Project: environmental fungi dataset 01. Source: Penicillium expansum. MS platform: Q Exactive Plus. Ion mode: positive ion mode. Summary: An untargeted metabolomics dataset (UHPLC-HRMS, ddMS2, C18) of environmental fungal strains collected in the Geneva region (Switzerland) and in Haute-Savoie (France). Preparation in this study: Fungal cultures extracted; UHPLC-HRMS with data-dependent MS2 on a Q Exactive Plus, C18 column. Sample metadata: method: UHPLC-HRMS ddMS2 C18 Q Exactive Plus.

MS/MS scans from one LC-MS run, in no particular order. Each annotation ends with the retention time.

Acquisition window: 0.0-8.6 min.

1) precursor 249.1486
LARGE (20-100%): 85.0290 / 93.0704 [C7H9+ (C8H12O3 lost)] / 111.0444 / 113.0237 / 121.1014 [C9H13+ (C6H8O3 lost)] / 203.1433 [C14H19O+ (CH2O2 lost)] / 213.1273 [C15H17O+ (2 H2O lost)] / 231.1380 [C15H19O2+ (H2O lost)] / 249.1485 [C15H21O3+ (precursor)]. SMALL (0-20%): 79.0549 [C6H7+ (C9H14O3 lost)] / 81.0705 [C6H9+ (C9H12O3 lost)] / 91.0547 [C7H7+ (C8H14O3 lost)] / 105.0702 [C8H9+ (C7H12O3 lost)] / 107.0860 [C8H11+ (C7H10O3 lost)] / 119.0858 [C9H11+ (C6H10O3 lost)] / 143.0856 [C11H11+ (C4H10O3 lost)] / 175.0753 [C11H11O2+ (C4H10O lost)] / 185.1325 [C14H17+ (CH2O2 + H2O lost)].
Annotation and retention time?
Formula C15H20O3, ion [M+H]+. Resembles parthenolide (C12OC1(C)CCC=C(C)CCC1C(=C)C(=O)OC12) but not peak for peak; possibly an isomer. The spectrum does not separate it from Damsin (C=C1C(=O)OC2C1CCC(C)C1CCC(=O)C12C). Class: Lipids and lipid-like molecules > Prenol lipids. RT 3.0 min.

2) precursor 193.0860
LARGE (20-100%): 129.0700 [C10H9+ (CH2O2 + H2O lost)] / 147.0805 [C10H11O+ (CH2O2 lost)] / 175.0754 [C11H11O2+ (H2O lost)] / 193.0860 [C11H13O3+ (precursor)]. SMALL (0-20%): 55.0187 / 68.9979 / 91.0548 [C7H7+ (C4H6O3 lost)] / 105.0703 / 107.0859 / 119.0858 [C9H11+ (C2H2O3 lost)] / 123.0442 / 132.0575 / 137.0599 / 151.0391 / 151.0754 / 157.0646 / 160.0520 / 165.0911 [C10H13O2+ (CO lost)].
Which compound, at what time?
Tentative: 5-Methylmellein (C11H12O3, [M+H]+), Cc1ccc(O)c2c1CC(C)OC2=O, or a close isomer. RT 2.8 min.

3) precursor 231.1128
LARGE (20-100%): 158.0964 [C11H12N+ (C2H3NO2 lost)] / 168.0807 [C12H10N+ (CH5NO2 lost)] / 188.0706 [C11H10NO2+ (C2H5N lost)] / 214.0862 [C13H12NO2+ (NH3 lost)] / 231.1129 [C13H15N2O2+ (precursor)]. SMALL (0-20%): 56.0502 [C3H6N+ (C10H9NO2 lost)] / 70.0658 / 72.0814 / 74.0243 [C2H4NO2+ (C11H11N lost)] / 86.0971 / 118.0653 [C8H8N+ (C5H7NO2 lost)] / 130.0652 [C9H8N+ indolylmethyl (quinolinium)] / 143.0730 [C10H9N+•] / 144.0807 [C10H10N+ (C3H5NO2 lost)] / 146.0602 [C9H8NO+ (C4H7NO lost)] / 154.0653 [C11H8N+ (C2H7NO2 lost)] / 156.0810 [C11H10N+ (C2H5NO2 lost)] / 157.0884.
Identity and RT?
[M+H]+, C13H14N2O2, c1cccc2c3c([nH]c12)C(C)NC(C(=O)O)C3, Tetrahydroharman-3-carboxylic acid [level 2]. Belongs to Harmala alkaloids. RT 1.6 min.

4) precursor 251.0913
LARGE (20-100%): 233.0810 [C13H13O4+ (H2O lost)] / 251.0915 [C13H15O5+ (precursor)]. SMALL (0-20%): 59.0498 / 79.0547 / 81.0705 / 95.0858 [C7H11+ (C6H4O5 lost)] / 107.0858 [C8H11+ (C5H4O5 lost)] / 119.0855 [C9H11+ (C4H4O5 lost)] / 121.1014 / 123.0808 [C8H11O+ (C5H4O4 lost)] / 131.0858 [C10H11+ (C3H4O5 lost)] / 147.0806 [C10H11O+ (C3H4O4 lost)] / 191.0703 [C11H11O3+ (C2H4O2 lost)] / 205.0860 [C12H13O3+ (CH2O2 lost)] / 205.1579 / 209.0809 [C11H13O4+ (C2H2O lost)] / 215.0698 [C13H11O3+ (2 H2O lost)] / 233.1540.
Annotation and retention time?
Level 3: C13H14O5 | [M+H]+ | Citrinin or isomer | C1(=O)C(C)=C2C(=COC(C)C2C)C(O)=C1C(=O)O The isomer CC1=C2C(=COC(C)C2C)C(=O)C(C(=O)O)=C1O fits about as well. Class: Benzopyrans. RT 3.2 min.

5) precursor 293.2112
LARGE (20-100%): 55.0188 [C3H3O+] / 67.0551 [C5H7+] / 69.0707 [C5H9+] / 79.0550 [C6H7+] / 81.0706 [C6H9+] / 83.0863 [C6H11+] / 91.0548 [C7H7+] / 93.0705 [C7H9+] / 97.0654 [C6H9O+ (C12H20O2 lost)] / 105.0704 [C8H9+ (C10H20O3 lost)] / 121.1016 [C9H13+ (C9H16O3 lost)] / 149.0963 [C10H13O+ (C8H16O2 lost)] / 257.1904 [C18H25O+ (2 H2O lost)] / 275.2007 [C18H27O2+ (H2O lost)] / 293.2105 [C18H29O3+ (precursor)]. SMALL (0-20%): 119.0858 [C9H11+ (C9H18O3 lost)] / 163.1118 [C11H15O+ (C7H14O2 lost)] / 175.0968.
Which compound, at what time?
[M+H-2H2O]+ of FA 18:2;O3, C18H32O5; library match, given at the level the spectrum supports. Only the carbons, unsaturation and extra oxygens of the chain are known. Belongs to fatty acid. RT 3.4 min.
